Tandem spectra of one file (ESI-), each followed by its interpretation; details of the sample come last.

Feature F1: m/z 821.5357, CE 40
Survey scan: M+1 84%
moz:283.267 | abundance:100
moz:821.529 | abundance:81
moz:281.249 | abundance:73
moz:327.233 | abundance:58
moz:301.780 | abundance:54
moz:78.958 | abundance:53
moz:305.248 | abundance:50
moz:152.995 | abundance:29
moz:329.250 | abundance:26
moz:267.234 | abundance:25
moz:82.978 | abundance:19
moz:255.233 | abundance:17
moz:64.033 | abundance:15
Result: [M-H]- of PG 20:3_20:3, C46H79O10P (rule-based lipid annotation). Elutes at 4.5 min.
Peak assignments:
64.033 = C5H4-•
78.958 = O3P-
152.995 = C3H6O5P-
255.233 = C16H31O2-
267.234 = C17H31O2-
281.249 = C18H33O2-
305.248 = C20H33O2-
327.233 = C22H31O2-
821.529 = precursor

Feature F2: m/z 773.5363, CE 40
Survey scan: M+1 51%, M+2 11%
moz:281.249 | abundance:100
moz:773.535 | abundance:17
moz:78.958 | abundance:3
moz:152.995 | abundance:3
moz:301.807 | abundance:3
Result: phosphatidylglycerol (or its isomer BMP); PG 18:1_18:1; C42H79O10P; [M-H]-. Elutes at 4.5 min.
Peak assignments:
281.249 = C18H33O2-
773.535 = precursor

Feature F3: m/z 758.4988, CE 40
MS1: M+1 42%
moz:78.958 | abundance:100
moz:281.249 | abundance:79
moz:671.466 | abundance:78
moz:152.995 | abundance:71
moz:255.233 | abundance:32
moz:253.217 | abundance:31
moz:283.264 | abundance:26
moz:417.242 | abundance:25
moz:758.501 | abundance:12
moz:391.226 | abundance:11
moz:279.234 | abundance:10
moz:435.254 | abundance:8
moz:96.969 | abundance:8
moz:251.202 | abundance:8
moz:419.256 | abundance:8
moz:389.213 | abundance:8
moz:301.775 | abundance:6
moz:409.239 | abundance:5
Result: PS 16:1_18:1, C40H74NO10P, [M-H]-; phosphatidylserine by its class-specific fragments. Elutes at 4.5 min.
Peak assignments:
96.969 = H2O4P-
152.995 = C3H6O5P-
251.202 = C16H27O2-
253.217 = C16H29O2-
255.233 = C16H31O2-
281.249 = C18H33O2-
283.264 = C18H35O2-
389.213 = C26H29O3-
391.226 = C19H36O6P-
417.242 = C21H38O6P-
419.256 = C21H40O6P-
671.466 = C37H68O8P- (C3H5NO2 lost)
758.501 = precursor

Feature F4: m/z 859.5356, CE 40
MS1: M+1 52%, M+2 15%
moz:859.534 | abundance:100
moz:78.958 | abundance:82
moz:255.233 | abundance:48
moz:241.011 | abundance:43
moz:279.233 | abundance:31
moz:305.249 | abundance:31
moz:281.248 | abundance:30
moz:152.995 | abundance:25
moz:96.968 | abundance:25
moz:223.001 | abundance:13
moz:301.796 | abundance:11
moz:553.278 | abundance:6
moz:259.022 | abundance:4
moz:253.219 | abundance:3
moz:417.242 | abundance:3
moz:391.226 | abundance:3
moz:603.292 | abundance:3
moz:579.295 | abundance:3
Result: Level 3: PI 36:3 | C45H81O13P | [M-H]-. Only the total of carbons and double bonds is known. Elutes at 4.5 min.
Peak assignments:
152.995 = C3H6O5P-
223.001 = C6H8O7P-
241.011 = C6H10O8P-
255.233 = C16H31O2-
259.022 = C6H12O9P-
279.233 = C18H31O2-
281.248 = C18H33O2-
305.249 = C20H33O2-
553.278 = C25H46O11P-
859.534 = precursor

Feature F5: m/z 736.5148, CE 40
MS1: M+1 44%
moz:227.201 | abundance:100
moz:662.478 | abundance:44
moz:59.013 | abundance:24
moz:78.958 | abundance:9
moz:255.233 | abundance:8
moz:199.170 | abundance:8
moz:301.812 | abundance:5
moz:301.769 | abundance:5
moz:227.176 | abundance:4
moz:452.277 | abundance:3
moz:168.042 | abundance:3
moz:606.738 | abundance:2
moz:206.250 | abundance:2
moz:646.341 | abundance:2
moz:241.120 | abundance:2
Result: PC 14:0_14:0, C36H72NO8P, [M+CH3COO]-; phosphatidylcholine by its class-specific fragments. Elutes at 4.5 min.
Peak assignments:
199.170 = C12H23O2-
227.201 = C14H27O2-
255.233 = C16H31O2-
662.478 = C35H69NO8P- (C3H6O2 lost)

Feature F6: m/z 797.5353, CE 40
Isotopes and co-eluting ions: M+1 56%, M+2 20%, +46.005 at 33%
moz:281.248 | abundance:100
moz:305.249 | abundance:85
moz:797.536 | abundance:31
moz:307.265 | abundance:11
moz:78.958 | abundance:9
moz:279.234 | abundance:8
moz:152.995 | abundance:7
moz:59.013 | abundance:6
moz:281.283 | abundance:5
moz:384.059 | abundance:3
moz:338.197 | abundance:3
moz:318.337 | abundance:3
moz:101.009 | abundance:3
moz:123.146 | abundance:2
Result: Head-group and chain ions give phosphatidylglycerol (or its isomer BMP): PG 18:1_20:3, C44H79O10P, [M-H]-. Chain lengths come from the fragments; sn-positions and double-bond positions are open. Elutes at 4.6 min.
Peak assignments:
152.995 = C3H6O5P-
279.234 = C18H31O2-
281.248 = C18H33O2-
305.249 = C20H33O2-
307.265 = C20H35O2-
797.536 = precursor

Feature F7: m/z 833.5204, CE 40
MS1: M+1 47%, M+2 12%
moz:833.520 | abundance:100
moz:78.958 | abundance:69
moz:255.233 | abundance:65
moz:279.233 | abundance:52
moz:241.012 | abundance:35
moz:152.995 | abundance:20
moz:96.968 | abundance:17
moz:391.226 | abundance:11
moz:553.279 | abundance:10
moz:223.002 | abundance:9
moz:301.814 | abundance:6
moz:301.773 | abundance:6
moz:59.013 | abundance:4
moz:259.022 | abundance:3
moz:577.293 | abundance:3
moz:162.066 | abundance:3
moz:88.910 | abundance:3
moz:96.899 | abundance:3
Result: Fragments are those of a phosphatidylinositol. Mass fits PI 16:0_18:2, C43H79O13P, as [M-H]-. Elutes at 4.6 min.
Peak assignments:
152.995 = C3H6O5P-
223.002 = C6H8O7P-
241.012 = C6H10O8P-
255.233 = C16H31O2-
259.022 = C6H12O9P-
279.233 = C18H31O2-
391.226 = C19H36O6P-
553.279 = C25H46O11P-
833.520 = precursor

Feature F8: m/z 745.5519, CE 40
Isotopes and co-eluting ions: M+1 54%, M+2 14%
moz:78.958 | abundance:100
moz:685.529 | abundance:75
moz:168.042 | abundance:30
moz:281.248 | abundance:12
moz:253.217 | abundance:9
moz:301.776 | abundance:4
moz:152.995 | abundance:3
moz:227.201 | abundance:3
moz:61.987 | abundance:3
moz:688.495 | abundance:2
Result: sphingomyelin; SM 34:2;O2; C39H77N2O6P; [M+HCOO]-. Elutes at 4.6 min.
Peak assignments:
168.042 = C4H11NO4P-
253.217 = C16H29O2-
281.248 = C18H33O2-
685.529 = C38H74N2O6P- (C2H4O2 lost)

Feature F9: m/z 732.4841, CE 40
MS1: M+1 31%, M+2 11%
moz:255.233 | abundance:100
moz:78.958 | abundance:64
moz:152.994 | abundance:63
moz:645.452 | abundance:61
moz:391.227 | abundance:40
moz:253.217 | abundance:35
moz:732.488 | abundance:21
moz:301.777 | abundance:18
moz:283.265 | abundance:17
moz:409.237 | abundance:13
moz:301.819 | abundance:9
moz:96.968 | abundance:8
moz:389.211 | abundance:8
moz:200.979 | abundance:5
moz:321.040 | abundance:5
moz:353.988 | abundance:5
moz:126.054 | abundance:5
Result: PS 16:0_16:1, C38H72NO10P, [M-H]-; phosphatidylserine by its class-specific fragments. Chain lengths come from the fragments; sn-positions and double-bond positions are open. Elutes at 4.6 min.
Peak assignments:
253.217 = C16H29O2-
255.233 = C16H31O2-
389.211 = C26H29O3-
391.227 = C26H31O3-
732.488 = precursor

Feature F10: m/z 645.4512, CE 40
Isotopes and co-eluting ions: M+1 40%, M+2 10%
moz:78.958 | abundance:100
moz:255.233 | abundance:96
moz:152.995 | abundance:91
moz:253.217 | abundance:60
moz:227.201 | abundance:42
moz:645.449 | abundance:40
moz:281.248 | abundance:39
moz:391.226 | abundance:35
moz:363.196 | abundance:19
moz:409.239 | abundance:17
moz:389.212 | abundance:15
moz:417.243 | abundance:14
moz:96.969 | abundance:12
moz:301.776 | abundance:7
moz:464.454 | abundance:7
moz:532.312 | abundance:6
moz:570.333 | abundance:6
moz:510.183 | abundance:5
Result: Lipid: PA 32:1 (C35H67O8P, [M-H]-). Only the total of carbons and double bonds is known. Co-elutes with F9, which gives this ion as a fragment: possibly formed in the source. Elutes at 4.6 min.
Peak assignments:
96.969 = H2O4P-
152.995 = C3H6O5P-
227.201 = C14H27O2-
253.217 = C16H29O2-
255.233 = C16H31O2-
281.248 = C18H33O2-
391.226 = C19H36O6P-
645.449 = precursor

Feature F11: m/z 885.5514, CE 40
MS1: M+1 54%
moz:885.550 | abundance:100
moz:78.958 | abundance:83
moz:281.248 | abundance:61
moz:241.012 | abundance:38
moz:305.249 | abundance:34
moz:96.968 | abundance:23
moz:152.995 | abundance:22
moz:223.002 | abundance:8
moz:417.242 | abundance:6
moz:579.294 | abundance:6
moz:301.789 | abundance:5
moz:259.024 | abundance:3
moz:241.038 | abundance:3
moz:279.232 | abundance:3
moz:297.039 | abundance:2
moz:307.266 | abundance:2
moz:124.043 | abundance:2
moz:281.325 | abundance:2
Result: Level 3: PI 18:1_20:3 | C47H83O13P | [M-H]-. Double-bond positions are not determined. Elutes at 4.6 min.
Peak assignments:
152.995 = C3H6O5P-
223.002 = C6H8O7P-
241.012 = C6H10O8P-
281.248 = C18H33O2-
305.249 = C20H33O2-
417.242 = C21H38O6P-
579.294 = C27H48O11P-
885.550 = precursor

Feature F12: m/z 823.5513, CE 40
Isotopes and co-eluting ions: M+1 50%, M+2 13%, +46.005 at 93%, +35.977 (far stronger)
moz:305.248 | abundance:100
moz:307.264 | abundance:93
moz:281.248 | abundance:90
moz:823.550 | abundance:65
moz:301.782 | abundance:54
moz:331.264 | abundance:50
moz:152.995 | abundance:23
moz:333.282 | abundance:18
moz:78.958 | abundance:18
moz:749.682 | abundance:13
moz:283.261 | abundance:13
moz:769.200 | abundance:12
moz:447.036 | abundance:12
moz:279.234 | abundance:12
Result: Level 3: PG 40:5 | C46H81O10P | [M-H]-. Elutes at 4.6 min.
Peak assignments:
152.995 = C3H6O5P-
281.248 = C18H33O2-
305.248 = C20H33O2-
307.264 = C20H35O2-
331.264 = C22H35O2-
823.550 = precursor

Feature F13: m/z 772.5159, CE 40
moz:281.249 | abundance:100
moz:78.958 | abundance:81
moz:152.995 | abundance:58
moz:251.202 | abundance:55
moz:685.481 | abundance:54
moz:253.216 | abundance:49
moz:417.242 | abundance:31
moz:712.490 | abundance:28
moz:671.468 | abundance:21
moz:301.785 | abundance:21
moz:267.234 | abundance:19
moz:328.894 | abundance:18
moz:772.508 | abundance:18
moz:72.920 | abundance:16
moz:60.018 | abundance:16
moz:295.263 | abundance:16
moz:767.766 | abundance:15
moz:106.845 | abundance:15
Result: C41H75NO10P-; most likely C41H76NO10P as [M-H]-. No structure assigned. Likely class: Glycerophospholipids. Estimated probability 0.92. Elutes at 4.6 min.
Peak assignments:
152.995 = C3H6O5P-
251.202 = C16H27O2-
281.249 = C18H33O2-
295.263 = C19H35O2-
417.242 = C28H33O3-
671.468 = C40H66NO5P-•
685.481 = C38H70O8P- (C3H5NO2 lost)
712.490 = C39H71NO8P- (C2H4O2 lost)
772.508 = precursor

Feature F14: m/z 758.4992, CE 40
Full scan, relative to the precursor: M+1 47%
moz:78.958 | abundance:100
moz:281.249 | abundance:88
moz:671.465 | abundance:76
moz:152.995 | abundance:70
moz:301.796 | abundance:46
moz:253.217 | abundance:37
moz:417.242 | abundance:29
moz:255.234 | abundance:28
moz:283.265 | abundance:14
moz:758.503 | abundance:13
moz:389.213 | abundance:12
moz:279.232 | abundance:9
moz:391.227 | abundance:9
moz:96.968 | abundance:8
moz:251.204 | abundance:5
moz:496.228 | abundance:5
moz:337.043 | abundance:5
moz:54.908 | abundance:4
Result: Fragments are those of a phosphatidylserine. Mass fits PS 16:1_18:1, C40H74NO10P, as [M-H]-. Elutes at 4.6 min.
Peak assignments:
152.995 = C3H6O5P-
253.217 = C16H29O2-
255.234 = C16H31O2-
281.249 = C18H33O2-
389.213 = C26H29O3-
391.227 = C26H31O3-
417.242 = C21H38O6P-
671.465 = C37H68O8P- (C3H5NO2 lost)
758.503 = precursor

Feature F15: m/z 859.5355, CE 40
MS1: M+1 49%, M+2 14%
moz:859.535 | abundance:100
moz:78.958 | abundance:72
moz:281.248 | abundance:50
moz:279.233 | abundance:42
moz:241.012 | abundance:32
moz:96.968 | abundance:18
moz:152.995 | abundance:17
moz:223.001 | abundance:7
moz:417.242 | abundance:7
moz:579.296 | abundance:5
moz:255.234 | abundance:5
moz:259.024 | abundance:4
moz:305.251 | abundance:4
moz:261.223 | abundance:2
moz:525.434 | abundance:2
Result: Level 3: PI 18:1_18:2 | C45H81O13P | [M-H]-. Elutes at 4.6 min.
Peak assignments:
152.995 = C3H6O5P-
223.001 = C6H8O7P-
241.012 = C6H10O8P-
255.234 = C16H31O2-
259.024 = C13H7O6-
279.233 = C18H31O2-
281.248 = C18H33O2-
417.242 = C28H33O3-
859.535 = precursor

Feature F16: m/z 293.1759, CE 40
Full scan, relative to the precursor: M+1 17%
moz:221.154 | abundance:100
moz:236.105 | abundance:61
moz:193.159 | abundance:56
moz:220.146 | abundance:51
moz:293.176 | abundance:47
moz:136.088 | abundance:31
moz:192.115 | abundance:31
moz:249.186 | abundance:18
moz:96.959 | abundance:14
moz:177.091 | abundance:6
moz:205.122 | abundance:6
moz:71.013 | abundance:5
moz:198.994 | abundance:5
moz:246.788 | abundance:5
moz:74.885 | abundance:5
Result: Precursor ion composition C17H25O4-; no structure assigned. Elutes at 4.6 min.
Peak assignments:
192.115 = C12H16O2-•
193.159 = C13H21O-
205.122 = C13H17O2- (C4H8O2 lost)
220.146 = C14H20O2-•
221.154 = C14H21O2- (C3H4O2 lost)
236.105 = C13H16O4-•
249.186 = C16H25O2- (CO2 lost)
293.176 = precursor

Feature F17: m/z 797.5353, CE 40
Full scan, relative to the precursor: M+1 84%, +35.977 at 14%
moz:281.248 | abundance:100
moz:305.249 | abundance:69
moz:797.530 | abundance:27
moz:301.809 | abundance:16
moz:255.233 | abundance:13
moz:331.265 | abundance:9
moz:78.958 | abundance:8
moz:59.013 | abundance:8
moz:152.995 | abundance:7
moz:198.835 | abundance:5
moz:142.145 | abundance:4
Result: PG 18:1_20:3, C44H79O10P, [M-H]-; phosphatidylglycerol (or its isomer BMP) by its class-specific fragments. Elutes at 4.6 min.
Peak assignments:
152.995 = C3H6O5P-
255.233 = C16H31O2-
281.248 = C18H33O2-
305.249 = C20H33O2-
331.265 = C22H35O2-
797.530 = precursor

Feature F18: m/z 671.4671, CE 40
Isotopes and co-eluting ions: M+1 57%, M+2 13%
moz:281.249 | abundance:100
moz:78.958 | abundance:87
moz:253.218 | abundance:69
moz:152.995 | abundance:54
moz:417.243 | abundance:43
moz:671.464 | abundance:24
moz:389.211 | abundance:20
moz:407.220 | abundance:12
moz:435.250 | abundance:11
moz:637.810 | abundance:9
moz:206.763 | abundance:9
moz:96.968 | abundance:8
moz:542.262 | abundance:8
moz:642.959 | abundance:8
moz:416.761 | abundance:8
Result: Level 3: PA 16:1_18:1 | C37H69O8P | [M-H]-. Possibly an in-source product of F13. Elutes at 4.6 min.
Peak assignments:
152.995 = C3H6O5P-
253.218 = C16H29O2-
281.249 = C18H33O2-
407.220 = C19H36O7P-
671.464 = precursor

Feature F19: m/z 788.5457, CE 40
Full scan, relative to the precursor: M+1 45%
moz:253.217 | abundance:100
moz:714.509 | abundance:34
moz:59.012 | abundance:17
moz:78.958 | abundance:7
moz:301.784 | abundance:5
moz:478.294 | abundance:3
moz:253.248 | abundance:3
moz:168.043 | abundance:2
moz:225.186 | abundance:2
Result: Fragments are those of a phosphatidylcholine. Mass fits PC 16:1_16:1, C40H76NO8P, as [M+CH3COO]-. Elutes at 4.6 min.
Peak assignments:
253.217 = C16H29O2-
714.509 = C39H73NO8P- (C3H6O2 lost)

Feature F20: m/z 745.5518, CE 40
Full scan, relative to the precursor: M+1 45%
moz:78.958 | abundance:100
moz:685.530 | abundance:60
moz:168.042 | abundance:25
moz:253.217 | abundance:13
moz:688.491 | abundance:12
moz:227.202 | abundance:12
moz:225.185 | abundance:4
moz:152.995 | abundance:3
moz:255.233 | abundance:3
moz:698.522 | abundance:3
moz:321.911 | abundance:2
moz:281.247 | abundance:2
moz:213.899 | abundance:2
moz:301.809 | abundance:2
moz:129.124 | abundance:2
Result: Lipid: SM 34:2;O2 (C39H77N2O6P, [M+HCOO]-). Elutes at 4.6 min.
Peak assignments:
168.042 = C4H11NO4P-
253.217 = C16H29O2-
685.530 = C38H74N2O6P- (C2H4O2 lost)
688.491 = C37H71NO8P- (C3H7N lost)

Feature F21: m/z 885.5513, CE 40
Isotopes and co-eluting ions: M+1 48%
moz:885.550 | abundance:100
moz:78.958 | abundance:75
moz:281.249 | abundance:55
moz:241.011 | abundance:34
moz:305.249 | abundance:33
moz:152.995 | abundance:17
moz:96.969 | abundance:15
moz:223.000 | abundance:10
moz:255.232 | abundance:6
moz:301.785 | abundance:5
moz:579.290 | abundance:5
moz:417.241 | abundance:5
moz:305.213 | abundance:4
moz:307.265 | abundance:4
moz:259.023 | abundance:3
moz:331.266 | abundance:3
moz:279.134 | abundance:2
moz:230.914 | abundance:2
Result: Lipid: PI 18:1_20:3 (C47H83O13P, [M-H]-). Elutes at 4.7 min.
Peak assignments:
96.969 = H2O4P-
152.995 = C3H6O5P-
241.011 = C6H10O8P-
255.232 = C16H31O2-
281.249 = C18H33O2-
305.213 = C19H29O3-
305.249 = C20H33O2-
417.241 = C21H38O6P-
885.550 = precursor

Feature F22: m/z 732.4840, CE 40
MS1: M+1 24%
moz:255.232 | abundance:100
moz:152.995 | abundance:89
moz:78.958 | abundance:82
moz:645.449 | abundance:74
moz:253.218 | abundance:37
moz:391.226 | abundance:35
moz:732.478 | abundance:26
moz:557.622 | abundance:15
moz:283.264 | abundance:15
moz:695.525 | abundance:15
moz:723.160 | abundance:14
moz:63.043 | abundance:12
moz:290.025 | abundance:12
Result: phosphatidylserine; PS 16:0_16:1; C38H72NO10P; [M-H]-. Double-bond positions are not determined. Elutes at 4.7 min.
Peak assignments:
152.995 = C3H6O5P-
253.218 = C16H29O2-
255.232 = C16H31O2-
283.264 = C18H35O2-
391.226 = C19H36O6P-
645.449 = C35H66O8P- (C3H5NO2 lost)
732.478 = precursor

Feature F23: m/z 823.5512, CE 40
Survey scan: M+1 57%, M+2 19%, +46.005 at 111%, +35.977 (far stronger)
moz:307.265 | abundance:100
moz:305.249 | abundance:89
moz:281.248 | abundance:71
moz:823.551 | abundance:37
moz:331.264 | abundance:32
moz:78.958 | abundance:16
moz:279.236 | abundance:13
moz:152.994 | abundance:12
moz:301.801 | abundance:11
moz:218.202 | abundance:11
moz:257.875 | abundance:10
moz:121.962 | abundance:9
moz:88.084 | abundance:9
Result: Lipid: PG 40:5 (C46H81O10P, [M-H]-). Elutes at 4.7 min.
Peak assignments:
78.958 = O3P-
281.248 = C18H33O2-
305.249 = C20H33O2-
307.265 = C20H35O2-
331.264 = C22H35O2-
823.551 = precursor

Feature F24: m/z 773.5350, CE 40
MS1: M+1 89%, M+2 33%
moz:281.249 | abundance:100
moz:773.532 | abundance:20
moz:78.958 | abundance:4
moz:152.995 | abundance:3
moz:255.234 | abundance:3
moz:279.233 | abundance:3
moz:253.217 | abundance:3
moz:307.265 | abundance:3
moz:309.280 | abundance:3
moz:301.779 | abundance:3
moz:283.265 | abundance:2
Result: PG 18:1_18:1, C42H79O10P, [M-H]-; phosphatidylglycerol (or its isomer BMP) by its class-specific fragments. Elutes at 4.7 min.
Peak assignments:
281.249 = C18H33O2-
773.532 = precursor

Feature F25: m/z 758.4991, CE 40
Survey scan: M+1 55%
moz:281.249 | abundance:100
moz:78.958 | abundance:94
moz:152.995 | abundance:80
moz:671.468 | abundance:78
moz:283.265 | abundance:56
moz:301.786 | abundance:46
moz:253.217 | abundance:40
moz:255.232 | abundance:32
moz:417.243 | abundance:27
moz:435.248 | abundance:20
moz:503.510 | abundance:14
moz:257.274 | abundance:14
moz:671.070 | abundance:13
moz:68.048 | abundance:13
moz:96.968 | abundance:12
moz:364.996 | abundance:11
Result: Head-group and chain ions give phosphatidylserine: PS 16:1_18:1, C40H74NO10P, [M-H]-. Elutes at 4.7 min.
Peak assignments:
253.217 = C16H29O2-
255.232 = C16H31O2-
281.249 = C18H33O2-

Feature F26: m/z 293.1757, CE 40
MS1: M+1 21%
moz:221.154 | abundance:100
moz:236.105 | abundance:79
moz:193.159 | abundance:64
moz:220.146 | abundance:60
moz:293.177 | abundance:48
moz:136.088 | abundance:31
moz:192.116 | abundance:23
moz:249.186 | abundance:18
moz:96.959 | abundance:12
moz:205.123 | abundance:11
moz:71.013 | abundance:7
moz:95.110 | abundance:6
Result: Precursor ion composition C17H25O4-; no structure assigned. Elutes at 4.7 min.
Peak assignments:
136.088 = C9H12O-•
192.116 = C12H16O2-•
193.159 = C13H21O-
205.123 = C13H17O2- (C4H8O2 lost)
220.146 = C14H20O2-•
221.154 = C14H21O2- (C3H4O2 lost)
236.105 = C13H16O4-•
249.186 = C16H25O2- (CO2 lost)
293.177 = precursor

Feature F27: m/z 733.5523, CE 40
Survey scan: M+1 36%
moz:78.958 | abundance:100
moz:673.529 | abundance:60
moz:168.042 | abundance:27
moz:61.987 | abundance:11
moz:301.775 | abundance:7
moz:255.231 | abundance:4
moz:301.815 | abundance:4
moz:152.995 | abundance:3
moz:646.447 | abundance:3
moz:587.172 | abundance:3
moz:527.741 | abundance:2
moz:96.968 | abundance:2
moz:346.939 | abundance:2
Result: [M+HCOO]- of SM 33:1;O2, C38H77N2O6P (rule-based lipid annotation). Sum composition; the individual chains are not resolved. Elutes at 4.7 min.
Peak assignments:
168.042 = C4H11NO4P-
673.529 = C37H74N2O6P- (C2H4O2 lost)

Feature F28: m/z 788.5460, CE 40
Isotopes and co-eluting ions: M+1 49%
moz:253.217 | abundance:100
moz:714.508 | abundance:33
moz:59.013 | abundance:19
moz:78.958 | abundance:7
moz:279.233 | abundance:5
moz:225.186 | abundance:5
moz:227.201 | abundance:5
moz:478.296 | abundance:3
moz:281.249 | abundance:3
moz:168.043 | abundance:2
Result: PC 16:1_16:1, C40H76NO8P, [M+CH3COO]-; phosphatidylcholine by its class-specific fragments. Elutes at 4.7 min.
Peak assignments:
225.186 = C14H25O2-
227.201 = C14H27O2-
253.217 = C16H29O2-
279.233 = C18H31O2-
714.508 = C39H73NO8P- (C3H6O2 lost)

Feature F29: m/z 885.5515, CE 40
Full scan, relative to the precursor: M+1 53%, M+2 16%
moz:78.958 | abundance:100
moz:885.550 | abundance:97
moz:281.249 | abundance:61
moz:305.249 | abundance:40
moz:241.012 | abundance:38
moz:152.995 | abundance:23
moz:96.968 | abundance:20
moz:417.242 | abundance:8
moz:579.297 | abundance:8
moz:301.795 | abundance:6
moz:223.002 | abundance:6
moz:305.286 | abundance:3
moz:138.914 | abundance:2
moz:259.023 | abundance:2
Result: [M-H]- of PI 18:1_20:3, C47H83O13P (rule-based lipid annotation). Elutes at 4.7 min.
Peak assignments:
152.995 = C3H6O5P-
223.002 = C6H8O7P-
241.012 = C6H10O8P-
281.249 = C18H33O2-
305.249 = C20H33O2-
417.242 = C21H38O6P-
885.550 = precursor

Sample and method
Species: Homo sapiens
MS platform: Thermo Q Exactive HF hybrid Orbitrap
Sample: treatment: mock infection (DMEM only); material: A549 cells; time: 4 days; strain: A549
Project: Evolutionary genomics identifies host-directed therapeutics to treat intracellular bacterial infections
